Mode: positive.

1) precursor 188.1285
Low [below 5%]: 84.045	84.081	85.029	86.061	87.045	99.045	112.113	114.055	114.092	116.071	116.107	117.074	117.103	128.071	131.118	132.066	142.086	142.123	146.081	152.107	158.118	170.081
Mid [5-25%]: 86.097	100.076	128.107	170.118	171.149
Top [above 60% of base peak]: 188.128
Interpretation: Composition C9H18NO3+; not identified further. Confidence 0.92. Retention time: 0.4 min.
Assigned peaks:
- m/z 84.045 C4H6NO+ (C5H12O2 lost)
- m/z 84.081 C5H10N+ (C4H8O3 lost)
- m/z 85.029 C4H5O2+ (C5H13NO lost)
- m/z 86.061 C4H8NO+ (C5H10O2 lost)
- m/z 86.097 C5H12N+ (C4H6O3 lost)
- m/z 87.045 C4H7O2+ (C5H11NO lost)
- m/z 99.045 C5H7O2+ (C4H11NO lost)
- m/z 100.076 C5H10NO+ (C4H8O2 lost)
- m/z 112.113 C7H14N+ (C2H4O3 lost)
- m/z 114.055 C5H8NO2+ (C4H10O lost)
- m/z 114.092 C6H12NO+ (C3H6O2 lost)
- m/z 116.071 C5H10NO2+ (C4H8O lost)
- m/z 116.107 C6H14NO+ (C3H4O2 lost)
- m/z 128.071 C6H10NO2+ (C3H8O lost)
- m/z 128.107 C7H14NO+ (C2H4O2 lost)
- m/z 132.066 C5H10NO3+ (C4H8 lost)
- m/z 142.086 C7H12NO2+ (C2H6O lost)
- m/z 142.123 C8H16NO+ (CH2O2 lost)
- m/z 146.081 C6H12NO3+ (C3H6 lost)
- m/z 152.107 C9H14NO+ (2 H2O lost)
- m/z 158.118 C8H16NO2+ (CH2O lost)
- m/z 170.118 C9H16NO2+ (H2O lost)
- m/z 188.128 C9H18NO3+ (precursor)

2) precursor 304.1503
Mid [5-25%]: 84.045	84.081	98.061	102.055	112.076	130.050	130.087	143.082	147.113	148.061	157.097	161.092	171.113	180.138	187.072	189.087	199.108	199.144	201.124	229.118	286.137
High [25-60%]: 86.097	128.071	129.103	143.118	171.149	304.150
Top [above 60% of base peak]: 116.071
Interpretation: C12H22N3O6+; most likely C12H21N3O6 as [M+H]+. No structure assigned. Confidence 0.98. Retention time: 0.4 min.
Assigned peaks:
- m/z 84.045 C4H6NO+
- m/z 84.081 C5H10N+
- m/z 86.097 C5H12N+
- m/z 98.061 C5H8NO+
- m/z 102.055 C4H8NO2+
- m/z 112.076 C6H10NO+ (C6H12N2O5 lost)
- m/z 116.071 C5H10NO2+ (C7H12N2O4 lost)
- m/z 128.071 C6H10NO2+ (C6H12N2O4 lost)
- m/z 129.103 C6H13N2O+ (C6H9NO5 lost)
- m/z 130.050 C5H8NO3+ (C7H14N2O3 lost)
- m/z 130.087 C6H12NO2+ (C6H10N2O4 lost)
- m/z 143.082 C6H11N2O2+ (C6H11NO4 lost)
- m/z 143.118 C7H15N2O+ (C5H7NO5 lost)
- m/z 147.113 C6H15N2O2+ (C6H7NO4 lost)
- m/z 148.061 C5H10NO4+ (C7H12N2O2 lost)
- m/z 157.097 C7H13N2O2+ (C5H9NO4 lost)
- m/z 161.092 C6H13N2O3+ (C6H9NO3 lost)
- m/z 171.113 C8H15N2O2+ (C4H7NO4 lost)
- m/z 171.149 C9H19N2O+ (C3H3NO5 lost)
- m/z 180.138 C11H18NO+ (CH4N2O5 lost)
- m/z 187.072 C7H11N2O4+ (C5H11NO2 lost)
- m/z 189.087 C7H13N2O4+ (C5H9NO2 lost)
- m/z 199.108 C9H15N2O3+ (C3H7NO3 lost)
- m/z 199.144 C10H19N2O2+ (C2H3NO4 lost)
- m/z 201.124 C9H17N2O3+ (C3H5NO3 lost)
- m/z 229.118 C10H17N2O4+ (C2H5NO2 lost)
- m/z 304.150 C12H22N3O6+ (precursor)

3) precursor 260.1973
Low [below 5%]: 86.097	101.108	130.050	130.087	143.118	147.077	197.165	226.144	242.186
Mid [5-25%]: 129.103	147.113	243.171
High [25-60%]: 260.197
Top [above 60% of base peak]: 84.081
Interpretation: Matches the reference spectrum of H-Lys-Leu-OH. Formula C12H25N3O3, ion [M+H]+, structure CC(C)CC(NC(=O)C(N)CCCCN)C(=O)O. Alternative with the same formula: Lysyl-Isoleucine (CCC(C)C(NC(=O)C(N)CCCCN)C(=O)O). Retention time: 0.4 min.
Assigned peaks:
- m/z 84.081 C5H10N+ (C7H16N2O3 lost)
- m/z 86.097 C5H12N+ (C7H14N2O3 lost)
- m/z 101.108 C5H13N2+ (C7H13NO3 lost)
- m/z 129.103 C6H13N2O+ (C6H13NO2 lost)
- m/z 130.050 C5H8NO3+ (C7H18N2 lost)
- m/z 130.087 C6H12NO2+ (C6H14N2O lost)
- m/z 147.077 C5H11N2O3+ (C7H15N lost)
- m/z 147.113 C6H15N2O2+ (C6H11NO lost)
- m/z 197.165 C11H21N2O+ (CH5NO2 lost)
- m/z 242.186 C12H24N3O2+ (H2O lost)
- m/z 243.171 C12H23N2O3+ (NH3 lost)
- m/z 260.197 C12H26N3O3+ (precursor)

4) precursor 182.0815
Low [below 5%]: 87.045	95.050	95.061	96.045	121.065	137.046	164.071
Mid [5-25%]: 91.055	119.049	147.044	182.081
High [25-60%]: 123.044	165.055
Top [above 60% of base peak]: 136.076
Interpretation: Tyrosine, C9H11NO3, [M+H]+, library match (level 2). SMILES NC(Cc1ccc(O)cc1)C(=O)O. Compound class: Carboxylic acids and derivatives. Retention time: 0.4 min.
Assigned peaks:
- m/z 91.055 C7H7+ (C2H5NO3 lost)
- m/z 95.050 C6H7O+ (C3H5NO2 lost)
- m/z 119.049 C8H7O+ (CH5NO2 lost)
- m/z 121.065 C8H9O+ (CH3NO2 lost)
- m/z 123.044 C7H7O2+ (C2H5NO lost)
- m/z 136.076 C8H10NO+ (CH2O2 lost)
- m/z 147.044 C9H7O2+ (H2O + NH3 lost)
- m/z 165.055 C9H9O3+ (NH3 lost)
- m/z 182.081 C9H12NO3+ (precursor)

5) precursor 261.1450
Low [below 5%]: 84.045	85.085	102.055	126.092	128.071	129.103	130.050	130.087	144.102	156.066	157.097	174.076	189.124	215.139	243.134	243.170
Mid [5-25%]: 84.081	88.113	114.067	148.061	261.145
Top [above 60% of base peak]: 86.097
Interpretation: Formula C11H20N2O5, ion [M+H]+. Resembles Leu-Glu (CC(C)CC(N)C(=O)NC(CCC(=O)O)C(=O)O) but not peak for peak; possibly an isomer. The spectrum does not separate it from Isoleucylglutamate (CCC(C)C(N)C(=O)NC(CCC(=O)O)C(=O)O). Belongs to Organic acids and derivatives / Carboxylic acids and derivatives. Retention time: 0.5 min.
Assigned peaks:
- m/z 84.045 C4H6NO+ (C7H15NO4 lost)
- m/z 84.081 C5H10N+ (C6H11NO5 lost)
- m/z 86.097 C5H12N+ (C6H9NO5 lost)
- m/z 102.055 C4H8NO2+ (C7H13NO3 lost)
- m/z 129.103 C6H13N2O+ (C5H8O4 lost)
- m/z 130.050 C5H8NO3+ (C6H13NO2 lost)
- m/z 130.087 C6H12NO2+ (C5H9NO3 lost)
- m/z 148.061 C5H10NO4+ (C6H11NO lost)
- m/z 215.139 C10H19N2O3+ (CH2O2 lost)
- m/z 243.134 C11H19N2O4+ (H2O lost)
- m/z 261.145 C11H21N2O5+ (precursor)

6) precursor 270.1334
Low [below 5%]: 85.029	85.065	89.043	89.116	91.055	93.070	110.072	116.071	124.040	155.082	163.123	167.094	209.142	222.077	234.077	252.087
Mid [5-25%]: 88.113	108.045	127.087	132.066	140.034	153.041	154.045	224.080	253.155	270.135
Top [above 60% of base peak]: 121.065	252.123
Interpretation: C13H20NO5+; most likely C13H19NO5 as [M+H]+. No structure assigned. Confidence 0.93. Retention time: 0.5 min.
Assigned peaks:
- m/z 88.113 C5H14N+ (C8H6O5 lost)
- m/z 108.045 C6H6NO+ (C7H14O4 lost)
- m/z 121.065 C8H9O+ (C5H11NO4 lost)
- m/z 124.040 C6H6NO2+ (C7H14O3 lost)
- m/z 132.066 C5H10NO3+ (C8H10O2 lost)
- m/z 140.034 C6H6NO3+ (C7H14O2 lost)
- m/z 252.123 C13H18NO4+ (H2O lost)
- m/z 270.135 C13H20NO5+ (precursor)

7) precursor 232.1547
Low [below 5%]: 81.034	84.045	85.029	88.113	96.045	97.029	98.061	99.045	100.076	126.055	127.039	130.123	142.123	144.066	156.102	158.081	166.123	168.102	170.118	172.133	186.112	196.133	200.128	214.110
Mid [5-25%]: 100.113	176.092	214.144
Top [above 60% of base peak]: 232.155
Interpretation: Composition C11H22NO4+; not identified further. Confidence 0.99. Retention time: 0.5 min.
Assigned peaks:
- m/z 81.034 C5H5O+ (C6H17NO3 lost)
- m/z 84.045 C4H6NO+ (C7H16O3 lost)
- m/z 85.029 C4H5O2+ (C7H17NO2 lost)
- m/z 88.113 C5H14N+ (C6H8O4 lost)
- m/z 96.045 C5H6NO+ (C6H16O3 lost)
- m/z 97.029 C5H5O2+ (C6H17NO2 lost)
- m/z 98.061 C5H8NO+ (C6H14O3 lost)
- m/z 99.045 C5H7O2+ (C6H15NO2 lost)
- m/z 100.076 C5H10NO+ (C6H12O3 lost)
- m/z 100.113 C6H14N+ (C5H8O4 lost)
- m/z 126.055 C6H8NO2+ (C5H14O2 lost)
- m/z 127.039 C6H7O3+ (C5H15NO lost)
- m/z 130.123 C7H16NO+ (C4H6O3 lost)
- m/z 142.123 C8H16NO+ (C3H6O3 lost)
- m/z 144.066 C6H10NO3+ (C5H12O lost)
- m/z 156.102 C8H14NO2+ (C3H8O2 lost)
- m/z 158.081 C7H12NO3+ (C4H10O lost)
- m/z 166.123 C10H16NO+ (CH6O3 lost)
- m/z 168.102 C9H14NO2+ (C2H8O2 lost)
- m/z 170.118 C9H16NO2+ (C2H6O2 lost)
- m/z 172.133 C9H18NO2+ (C2H4O2 lost)
- m/z 176.092 C7H14NO4+ (C4H8 lost)
- m/z 186.112 C9H16NO3+ (C2H6O lost)
- m/z 196.133 C11H18NO2+ (2 H2O lost)
- m/z 200.128 C10H18NO3+ (CH4O lost)
- m/z 214.144 C11H20NO3+ (H2O lost)
- m/z 232.155 C11H22NO4+ (precursor)

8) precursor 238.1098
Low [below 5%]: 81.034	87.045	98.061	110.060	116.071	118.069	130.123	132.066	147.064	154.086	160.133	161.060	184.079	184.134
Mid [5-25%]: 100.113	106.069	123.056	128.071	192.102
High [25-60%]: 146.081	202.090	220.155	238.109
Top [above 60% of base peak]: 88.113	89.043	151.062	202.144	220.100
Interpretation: C9H20NO4S+; most likely C9H19NO4S as [M+H]+. No structure assigned. Likely class: Organooxygen compounds. Confidence 0.94. Retention time: 0.5 min.
Assigned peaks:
- m/z 88.113 C5H14N+ (C4H6O4S lost)
- m/z 89.043 C4H9S+ (C5H11NO4 lost)
- m/z 98.061 C5H8NO+ (C4H12O3S lost)
- m/z 100.113 C6H14N+ (C3H6O4S lost)
- m/z 106.069 C4H12NS+ (C5H8O4 lost)
- m/z 128.071 C6H10NO2+ (C3H10O2S lost)
- m/z 146.081 C6H12NO3+ (C3H8OS lost)
- m/z 202.090 C9H16NO2S+ (2 H2O lost)
- m/z 220.100 C9H18NO3S+ (H2O lost)
- m/z 238.109 C9H20NO4S+ (precursor)
Ranked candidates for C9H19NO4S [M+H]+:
- CSCCCNCC(=O)C(O)C(O)CO (in silico): 0.19
- other: 0.81

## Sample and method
Sample origin: Mus musculus
Acquired on: Q Exactive
Study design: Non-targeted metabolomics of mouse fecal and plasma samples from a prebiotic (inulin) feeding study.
Preparation in this study: Extraction with Phree phospholipid removal kit; LC-MS/MS on Q Exactive.
Material: feces
Treatment: inulin prebiotic
Extract: Phree phospholipid removal kit
Title: Plasma and Fecal Samples
MassIVE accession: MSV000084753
